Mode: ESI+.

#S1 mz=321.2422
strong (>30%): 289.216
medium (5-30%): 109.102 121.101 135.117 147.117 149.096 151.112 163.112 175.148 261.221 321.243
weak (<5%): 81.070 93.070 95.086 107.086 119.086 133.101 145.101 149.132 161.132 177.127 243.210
Composition C20H33O3+; not identified further. Observed at 647 s.
Peak assignments: m/z 321.243 C20H33O3+ (precursor) | m/z 289.216 C19H29O2+ (CH4O lost) | m/z 261.221 C18H29O+ (C2H4O2 lost) | m/z 175.148 C13H19+ | m/z 163.112 C11H15O+ | m/z 161.132 C12H17+ | m/z 151.112 C10H15O+ | m/z 149.096 C10H13O+ | m/z 147.117 C11H15+ | m/z 135.117 C10H15+ | m/z 119.086 C9H11+ | m/z 109.102 C8H13+ | m/z 107.086 C8H11+ | m/z 93.070 C7H9+

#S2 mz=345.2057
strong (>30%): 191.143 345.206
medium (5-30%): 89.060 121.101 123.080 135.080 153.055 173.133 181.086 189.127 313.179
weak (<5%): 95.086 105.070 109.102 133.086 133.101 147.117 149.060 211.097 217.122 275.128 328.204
Composition C21H29O4+; not identified further. Observed at 663 s.
Peak assignments: m/z 345.206 C21H29O4+ (precursor) | m/z 191.143 C13H19O+ | m/z 189.127 C13H17O+ | m/z 181.086 C10H13O3+ | m/z 173.133 C13H17+ | m/z 153.055 C8H9O3+ | m/z 135.080 C9H11O+ | m/z 95.086 C7H11+

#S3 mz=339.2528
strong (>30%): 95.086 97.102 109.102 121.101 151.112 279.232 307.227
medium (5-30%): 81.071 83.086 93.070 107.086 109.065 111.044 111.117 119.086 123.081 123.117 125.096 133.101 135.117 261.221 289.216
Composition C20H35O4+; not identified further. Observed at 634 s.
Peak assignments: m/z 307.227 C19H31O3+ (CH4O lost) | m/z 289.216 C19H29O2+ (CH6O2 lost) | m/z 279.232 C18H31O2+ (C2H4O2 lost) | m/z 261.221 C18H29O+ (C2H6O3 lost) | m/z 151.112 C10H15O+ | m/z 135.117 C10H15+ | m/z 125.096 C8H13O+ | m/z 123.117 C9H15+ | m/z 119.086 C9H11+ | m/z 111.117 C8H15+ | m/z 111.044 C6H7O2+ | m/z 109.102 C8H13+ | m/z 109.065 C7H9O+ | m/z 107.086 C8H11+ | m/z 97.102 C7H13+ | m/z 95.086 C7H11+ | m/z 93.070 C7H9+ | m/z 83.086 C6H11+ | m/z 81.071 C6H9+

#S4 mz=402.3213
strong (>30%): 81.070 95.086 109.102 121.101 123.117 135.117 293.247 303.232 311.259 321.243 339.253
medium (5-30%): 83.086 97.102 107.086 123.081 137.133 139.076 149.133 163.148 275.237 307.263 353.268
Likely formula C22H40O5 ([M+NH4]+, ion C22H44NO5+). Observed at 656 s.
Peak assignments: m/z 339.253 C20H35O4+ (C2H9NO lost) | m/z 321.243 C20H33O3+ (C2H11NO2 lost) | m/z 311.259 C19H35O3+ (C3H9NO2 lost) | m/z 307.263 C20H35O2+ (C2H9NO3 lost) | m/z 303.232 C20H31O2+ (C2H13NO3 lost) | m/z 293.247 C19H33O2+ | m/z 275.237 C19H31O+ | m/z 163.148 C12H19+ | m/z 149.133 C11H17+ | m/z 139.076 C8H11O2+ | m/z 137.133 C10H17+ | m/z 135.117 C10H15+ | m/z 123.117 C9H15+ | m/z 109.102 C8H13+ | m/z 107.086 C8H11+ | m/z 97.102 C7H13+ | m/z 95.086 C7H11+ | m/z 83.086 C6H11+ | m/z 81.070 C6H9+

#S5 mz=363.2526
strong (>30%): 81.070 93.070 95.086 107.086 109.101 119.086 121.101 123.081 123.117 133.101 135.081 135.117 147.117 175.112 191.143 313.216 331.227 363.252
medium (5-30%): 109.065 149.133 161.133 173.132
Composition C22H35O4+; not identified further. Observed at 633 s.
Peak assignments: m/z 363.252 C22H35O4+ (precursor) | m/z 331.227 C21H31O3+ (CH4O lost) | m/z 313.216 C21H29O2+ (CH6O2 lost) | m/z 191.143 C13H19O+ | m/z 175.112 C12H15O+ | m/z 173.132 C13H17+ | m/z 161.133 C12H17+ | m/z 149.133 C11H17+ | m/z 147.117 C11H15+ | m/z 135.117 C10H15+ | m/z 135.081 C9H11O+ | m/z 123.117 C9H15+ | m/z 119.086 C9H11+ | m/z 109.101 C8H13+ | m/z 109.065 C7H9O+ | m/z 107.086 C8H11+ | m/z 95.086 C7H11+ | m/z 93.070 C7H9+ | m/z 81.070 C6H9+

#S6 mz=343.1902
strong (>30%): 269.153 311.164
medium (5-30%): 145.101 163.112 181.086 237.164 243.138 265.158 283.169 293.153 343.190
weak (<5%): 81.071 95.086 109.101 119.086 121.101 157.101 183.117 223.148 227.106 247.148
Composition C21H27O4+; not identified further. Observed at 641 s.
Peak assignments: m/z 343.190 C21H27O4+ (precursor) | m/z 311.164 C20H23O3+ (CH4O lost) | m/z 293.153 C20H21O2+ (CH6O2 lost) | m/z 283.169 C19H23O2+ (C2H4O2 lost) | m/z 269.153 C18H21O2+ (C3H6O2 lost) | m/z 265.158 C19H21O+ (C2H6O3 lost) | m/z 247.148 C19H19+ (C2H8O4 lost) | m/z 243.138 C16H19O2+ | m/z 237.164 C18H21+ | m/z 181.086 C10H13O3+ | m/z 163.112 C11H15O+

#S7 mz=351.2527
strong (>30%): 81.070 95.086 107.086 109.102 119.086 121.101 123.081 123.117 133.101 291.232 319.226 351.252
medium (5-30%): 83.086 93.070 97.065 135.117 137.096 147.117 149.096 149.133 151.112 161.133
Composition C21H35O4+; not identified further. Observed at 632 s.
Peak assignments: m/z 351.252 C21H35O4+ (precursor) | m/z 319.226 C20H31O3+ (CH4O lost) | m/z 291.232 C19H31O2+ (C2H4O2 lost) | m/z 161.133 C12H17+ | m/z 151.112 C10H15O+ | m/z 149.133 C11H17+ | m/z 149.096 C10H13O+ | m/z 147.117 C11H15+ | m/z 137.096 C9H13O+ | m/z 135.117 C10H15+ | m/z 123.117 C9H15+ | m/z 119.086 C9H11+ | m/z 109.102 C8H13+ | m/z 107.086 C8H11+ | m/z 97.065 C6H9O+ | m/z 95.086 C7H11+ | m/z 93.070 C7H9+ | m/z 83.086 C6H11+ | m/z 81.070 C6H9+

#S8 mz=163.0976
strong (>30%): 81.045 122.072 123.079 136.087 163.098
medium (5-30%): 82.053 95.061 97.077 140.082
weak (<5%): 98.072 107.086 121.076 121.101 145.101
Composition C8H11N4+; not identified further. Observed at 663 s.
Peak assignments: m/z 163.098 C8H11N4+ (precursor) | m/z 136.087 C7H10N3+ (HCN lost) | m/z 122.072 C6H8N3+ (C2H3N lost) | m/z 97.077 C5H9N2+ (C3H2N2 lost) | m/z 95.061 C5H7N2+ (C3H4N2 lost) | m/z 81.045 C4H5N2+ (C4H6N2 lost)

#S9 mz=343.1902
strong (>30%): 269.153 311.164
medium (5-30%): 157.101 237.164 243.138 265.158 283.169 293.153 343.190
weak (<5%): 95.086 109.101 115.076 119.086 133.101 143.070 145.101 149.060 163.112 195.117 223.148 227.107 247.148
Composition C21H27O4+; not identified further. Observed at 635 s.
Peak assignments: m/z 343.190 C21H27O4+ (precursor) | m/z 311.164 C20H23O3+ (CH4O lost) | m/z 293.153 C20H21O2+ (CH6O2 lost) | m/z 283.169 C19H23O2+ (C2H4O2 lost) | m/z 269.153 C18H21O2+ (C3H6O2 lost) | m/z 265.158 C19H21O+ (C2H6O3 lost) | m/z 247.148 C19H19+ (C2H8O4 lost) | m/z 243.138 C16H19O2+ | m/z 237.164 C18H21+ | m/z 223.148 C17H19+ | m/z 157.101 C12H13+

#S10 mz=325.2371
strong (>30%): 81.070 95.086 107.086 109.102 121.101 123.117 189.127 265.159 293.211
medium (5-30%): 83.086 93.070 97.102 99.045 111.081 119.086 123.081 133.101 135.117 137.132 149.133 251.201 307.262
Composition C19H33O4+; not identified further. Observed at 643 s.
Peak assignments: m/z 293.211 C18H29O3+ (CH4O lost) | m/z 251.201 C16H27O2+ (C3H6O2 lost) | m/z 149.133 C11H17+ | m/z 137.132 C10H17+ | m/z 135.117 C10H15+ | m/z 123.117 C9H15+ | m/z 119.086 C9H11+ | m/z 111.081 C7H11O+ | m/z 109.102 C8H13+ | m/z 107.086 C8H11+ | m/z 99.045 C5H7O2+ | m/z 97.102 C7H13+ | m/z 95.086 C7H11+ | m/z 93.070 C7H9+ | m/z 83.086 C6H11+ | m/z 81.070 C6H9+

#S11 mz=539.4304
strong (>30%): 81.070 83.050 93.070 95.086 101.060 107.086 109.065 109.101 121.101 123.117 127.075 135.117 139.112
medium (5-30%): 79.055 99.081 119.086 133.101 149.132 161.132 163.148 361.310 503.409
Tentative composition C32H59O6+. Another ion of the same compound would help confirm this. Observed at 635 s.
Peak assignments: m/z 503.409 C32H55O4+ (2 H2O lost) | m/z 163.148 C12H19+ | m/z 161.132 C12H17+ | m/z 149.132 C11H17+ | m/z 139.112 C9H15O+ | m/z 135.117 C10H15+ | m/z 127.075 C7H11O2+ | m/z 123.117 C9H15+ | m/z 119.086 C9H11+ | m/z 109.101 C8H13+ | m/z 109.065 C7H9O+ | m/z 107.086 C8H11+ | m/z 101.060 C5H9O2+ | m/z 99.081 C6H11O+ | m/z 95.086 C7H11+ | m/z 93.070 C7H9+ | m/z 83.050 C5H7O+ | m/z 81.070 C6H9+ | m/z 79.055 C6H7+

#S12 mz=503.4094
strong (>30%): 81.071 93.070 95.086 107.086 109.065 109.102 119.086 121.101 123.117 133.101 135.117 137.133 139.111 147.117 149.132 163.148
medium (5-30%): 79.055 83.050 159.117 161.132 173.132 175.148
Composition C32H55O4+; not identified further. Observed at 659 s.
Peak assignments: m/z 175.148 C13H19+ | m/z 173.132 C13H17+ | m/z 163.148 C12H19+ | m/z 161.132 C12H17+ | m/z 159.117 C12H15+ | m/z 149.132 C11H17+ | m/z 147.117 C11H15+ | m/z 139.111 C9H15O+ | m/z 137.133 C10H17+ | m/z 135.117 C10H15+ | m/z 123.117 C9H15+ | m/z 119.086 C9H11+ | m/z 109.102 C8H13+ | m/z 109.065 C7H9O+ | m/z 107.086 C8H11+ | m/z 95.086 C7H11+ | m/z 93.070 C7H9+ | m/z 83.050 C5H7O+ | m/z 81.071 C6H9+ | m/z 79.055 C6H7+

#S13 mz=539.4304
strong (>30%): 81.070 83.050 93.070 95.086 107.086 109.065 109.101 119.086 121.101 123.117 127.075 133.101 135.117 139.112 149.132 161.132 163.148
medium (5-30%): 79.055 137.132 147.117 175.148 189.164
Tentative composition C32H59O6+. Another ion of the same compound would help confirm this. Observed at 654 s.
Peak assignments: m/z 189.164 C14H21+ | m/z 175.148 C13H19+ | m/z 163.148 C12H19+ | m/z 161.132 C12H17+ | m/z 149.132 C11H17+ | m/z 147.117 C11H15+ | m/z 139.112 C9H15O+ | m/z 137.132 C10H17+ | m/z 135.117 C10H15+ | m/z 127.075 C7H11O2+ | m/z 123.117 C9H15+ | m/z 119.086 C9H11+ | m/z 109.101 C8H13+ | m/z 109.065 C7H9O+ | m/z 107.086 C8H11+ | m/z 95.086 C7H11+ | m/z 93.070 C7H9+ | m/z 83.050 C5H7O+ | m/z 81.070 C6H9+ | m/z 79.055 C6H7+

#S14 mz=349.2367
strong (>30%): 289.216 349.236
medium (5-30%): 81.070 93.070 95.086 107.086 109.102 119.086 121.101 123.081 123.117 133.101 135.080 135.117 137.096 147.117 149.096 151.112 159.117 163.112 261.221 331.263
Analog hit: 5-[5-(acetyloxymethyl)-1,2,4a-trimethyl-7-oxo-3,4,8,8a-tetrahydro-2H-naphthalen-1-yl]-3-methylpentanoic acid | CC(=O)OCC1=CC(=O)CC2C1(C)CCC(C)C2(C)CCC(C)CC(=O)O | [M+H-H2O]+ | delta -12.0000 | -C. That gives C21H33O4+. The formula is firmer than the structure. Observed at 639 s.
Peak assignments: m/z 349.236 C21H33O4+ (precursor) | m/z 289.216 C19H29O2+ (C2H4O2 lost) | m/z 163.112 C11H15O+ | m/z 159.117 C12H15+ | m/z 149.096 C10H13O+ | m/z 147.117 C11H15+ | m/z 137.096 C9H13O+ | m/z 135.117 C10H15+ | m/z 135.080 C9H11O+ | m/z 123.117 C9H15+ | m/z 119.086 C9H11+ | m/z 109.102 C8H13+ | m/z 107.086 C8H11+ | m/z 95.086 C7H11+ | m/z 93.070 C7H9+ | m/z 81.070 C6H9+

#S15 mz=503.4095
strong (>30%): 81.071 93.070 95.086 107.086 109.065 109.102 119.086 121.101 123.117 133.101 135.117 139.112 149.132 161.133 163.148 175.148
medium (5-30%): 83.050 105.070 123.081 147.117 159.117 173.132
Composition C32H55O4+; not identified further. Observed at 665 s.
Peak assignments: m/z 175.148 C13H19+ | m/z 173.132 C13H17+ | m/z 163.148 C12H19+ | m/z 161.133 C12H17+ | m/z 159.117 C12H15+ | m/z 149.132 C11H17+ | m/z 147.117 C11H15+ | m/z 139.112 C9H15O+ | m/z 135.117 C10H15+ | m/z 123.117 C9H15+ | m/z 119.086 C9H11+ | m/z 109.102 C8H13+ | m/z 109.065 C7H9O+ | m/z 107.086 C8H11+ | m/z 105.070 C8H9+ | m/z 95.086 C7H11+ | m/z 93.070 C7H9+ | m/z 83.050 C5H7O+ | m/z 81.071 C6H9+

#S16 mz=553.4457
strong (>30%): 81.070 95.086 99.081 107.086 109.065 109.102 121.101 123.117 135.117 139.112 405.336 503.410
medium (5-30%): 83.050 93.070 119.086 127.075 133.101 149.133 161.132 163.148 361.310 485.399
The ion is best explained as C33H61O6+. Observed at 661 s.
Peak assignments: m/z 503.410 C32H55O4+ (CH6O2 lost) | m/z 485.399 C32H53O3+ (CH8O3 lost) | m/z 405.336 C26H45O3+ | m/z 361.310 C24H41O2+ | m/z 163.148 C12H19+ | m/z 161.132 C12H17+ | m/z 149.133 C11H17+ | m/z 139.112 C9H15O+ | m/z 135.117 C10H15+ | m/z 127.075 C7H11O2+ | m/z 123.117 C9H15+ | m/z 119.086 C9H11+ | m/z 109.102 C8H13+ | m/z 109.065 C7H9O+ | m/z 107.086 C8H11+ | m/z 99.081 C6H11O+ | m/z 95.086 C7H11+ | m/z 93.070 C7H9+ | m/z 83.050 C5H7O+ | m/z 81.070 C6H9+

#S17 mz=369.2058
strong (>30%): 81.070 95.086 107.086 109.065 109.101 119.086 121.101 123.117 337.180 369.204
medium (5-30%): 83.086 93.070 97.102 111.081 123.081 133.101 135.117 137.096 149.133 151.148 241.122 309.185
No annotation. Observed at 638 s.

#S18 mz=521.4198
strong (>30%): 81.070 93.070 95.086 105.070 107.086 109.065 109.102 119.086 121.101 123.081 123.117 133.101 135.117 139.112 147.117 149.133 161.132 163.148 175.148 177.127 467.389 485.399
Level 3: related to the [M+H]+ ion of Protopanaxatriol, CC(C)=CCCC(C)(O)C1CCC2(C)C1C(O)CC1C3(C)CCC(O)C(C)(C)C3C(O)CC12C, with +C2H4O (+44.0262 Da). That gives C32H56O5 ([M+H]+). The scaffold is a hypothesis. Observed at 642 s.
Peak assignments: m/z 177.127 C12H17O+ | m/z 175.148 C13H19+ | m/z 161.132 C12H17+ | m/z 149.133 C11H17+ | m/z 147.117 C11H15+ | m/z 139.112 C9H15O+ | m/z 135.117 C10H15+ | m/z 123.117 C9H15+ | m/z 119.086 C9H11+ | m/z 109.102 C8H13+ | m/z 107.086 C8H11+ | m/z 105.070 C8H9+ | m/z 95.086 C7H11+ | m/z 93.070 C7H9+ | m/z 81.070 C6H9+

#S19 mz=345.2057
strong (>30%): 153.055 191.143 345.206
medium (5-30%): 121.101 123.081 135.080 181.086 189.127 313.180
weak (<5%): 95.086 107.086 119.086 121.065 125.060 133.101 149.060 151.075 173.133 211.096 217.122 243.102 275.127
Composition C21H29O4+; not identified further. Observed at 652 s.
Peak assignments: m/z 345.206 C21H29O4+ (precursor) | m/z 313.180 C20H25O3+ (CH4O lost) | m/z 275.127 C16H19O4+ (C5H10 lost) | m/z 217.122 C14H17O2+ | m/z 191.143 C13H19O+ | m/z 189.127 C13H17O+ | m/z 181.086 C10H13O3+ | m/z 173.133 C13H17+ | m/z 153.055 C8H9O3+ | m/z 149.060 C9H9O2+ | m/z 135.080 C9H11O+ | m/z 121.065 C8H9O+

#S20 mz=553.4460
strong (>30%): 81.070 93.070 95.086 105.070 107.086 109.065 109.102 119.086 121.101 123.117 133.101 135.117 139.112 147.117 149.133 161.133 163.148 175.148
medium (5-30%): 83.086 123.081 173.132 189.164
Ion C33H61O6+; neutral C33H60O6, RDBE 4; structure open. Observed at 643 s.
Peak assignments: m/z 189.164 C14H21+ | m/z 175.148 C13H19+ | m/z 173.132 C13H17+ | m/z 163.148 C12H19+ | m/z 161.133 C12H17+ | m/z 149.133 C11H17+ | m/z 147.117 C11H15+ | m/z 139.112 C9H15O+ | m/z 135.117 C10H15+ | m/z 123.117 C9H15+ | m/z 119.086 C9H11+ | m/z 109.102 C8H13+ | m/z 109.065 C7H9O+ | m/z 107.086 C8H11+ | m/z 105.070 C8H9+ | m/z 95.086 C7H11+ | m/z 93.070 C7H9+ | m/z 83.086 C6H11+ | m/z 81.070 C6H9+

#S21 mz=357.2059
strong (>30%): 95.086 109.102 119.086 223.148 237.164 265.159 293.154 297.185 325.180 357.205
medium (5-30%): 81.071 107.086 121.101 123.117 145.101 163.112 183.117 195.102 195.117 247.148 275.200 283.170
Composition C22H29O4+; not identified further. Observed at 644 s.
Peak assignments: m/z 357.205 C22H29O4+ (precursor) | m/z 325.180 C21H25O3+ (CH4O lost) | m/z 297.185 C20H25O2+ (C2H4O2 lost) | m/z 293.154 C20H21O2+ (C2H8O2 lost) | m/z 283.170 C19H23O2+ (C3H6O2 lost) | m/z 275.200 C18H27O2+ (C4H2O2 lost) | m/z 265.159 C19H21O+ (C3H8O3 lost) | m/z 247.148 C19H19+ | m/z 237.164 C18H21+ | m/z 223.148 C17H19+ | m/z 195.117 C15H15+ | m/z 195.102 C11H15O3+ | m/z 183.117 C14H15+ | m/z 163.112 C11H15O+ | m/z 123.117 C9H15+ | m/z 119.086 C9H11+ | m/z 109.102 C8H13+ | m/z 107.086 C8H11+ | m/z 95.086 C7H11+ | m/z 81.071 C6H9+

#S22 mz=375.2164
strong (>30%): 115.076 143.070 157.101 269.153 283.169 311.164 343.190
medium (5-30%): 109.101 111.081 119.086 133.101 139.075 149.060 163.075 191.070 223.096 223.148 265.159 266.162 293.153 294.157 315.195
Composition C22H31O5+; not identified further. Observed at 634 s.
Peak assignments: m/z 343.190 C21H27O4+ (CH4O lost) | m/z 315.195 C20H27O3+ (C2H4O2 lost) | m/z 311.164 C20H23O3+ (C2H8O2 lost) | m/z 293.153 C20H21O2+ (C2H10O3 lost) | m/z 283.169 C19H23O2+ (C3H8O3 lost) | m/z 269.153 C18H21O2+ | m/z 265.159 C19H21O+ | m/z 223.148 C17H19+ | m/z 191.070 C11H11O3+ | m/z 163.075 C10H11O2+ | m/z 157.101 C12H13+ | m/z 149.060 C9H9O2+ | m/z 143.070 C7H11O3+ | m/z 139.075 C8H11O2+ | m/z 119.086 C9H11+ | m/z 115.076 C6H11O2+ | m/z 111.081 C7H11O+ | m/z 109.101 C8H13+

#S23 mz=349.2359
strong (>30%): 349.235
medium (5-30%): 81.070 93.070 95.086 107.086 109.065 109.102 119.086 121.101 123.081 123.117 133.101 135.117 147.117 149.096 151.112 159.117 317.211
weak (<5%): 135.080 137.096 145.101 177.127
Not annotated. Observed at 633 s.

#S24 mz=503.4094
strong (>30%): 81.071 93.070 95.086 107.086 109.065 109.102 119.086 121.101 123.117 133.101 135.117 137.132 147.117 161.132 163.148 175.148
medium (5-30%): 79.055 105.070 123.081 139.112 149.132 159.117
Composition C32H55O4+; not identified further. Observed at 653 s.
Peak assignments: m/z 175.148 C13H19+ | m/z 163.148 C12H19+ | m/z 161.132 C12H17+ | m/z 159.117 C12H15+ | m/z 149.132 C11H17+ | m/z 147.117 C11H15+ | m/z 139.112 C9H15O+ | m/z 137.132 C10H17+ | m/z 135.117 C10H15+ | m/z 123.117 C9H15+ | m/z 119.086 C9H11+ | m/z 109.102 C8H13+ | m/z 109.065 C7H9O+ | m/z 107.086 C8H11+ | m/z 105.070 C8H9+ | m/z 95.086 C7H11+ | m/z 93.070 C7H9+ | m/z 81.071 C6H9+ | m/z 79.055 C6H7+

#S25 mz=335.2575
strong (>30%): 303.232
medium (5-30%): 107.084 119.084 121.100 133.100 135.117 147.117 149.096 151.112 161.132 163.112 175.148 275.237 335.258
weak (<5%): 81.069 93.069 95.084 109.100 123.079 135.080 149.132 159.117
Composition C21H35O3+; not identified further. Observed at 655 s.
Peak assignments: m/z 335.258 C21H35O3+ (precursor) | m/z 303.232 C20H31O2+ (CH4O lost) | m/z 275.237 C19H31O+ (C2H4O2 lost) | m/z 175.148 C13H19+ | m/z 163.112 C11H15O+ | m/z 161.132 C12H17+ | m/z 151.112 C10H15O+ | m/z 149.096 C10H13O+ | m/z 147.117 C11H15+ | m/z 135.117 C10H15+

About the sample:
Source given for the study: environmental samples
Acquired on: Q Exactive
Run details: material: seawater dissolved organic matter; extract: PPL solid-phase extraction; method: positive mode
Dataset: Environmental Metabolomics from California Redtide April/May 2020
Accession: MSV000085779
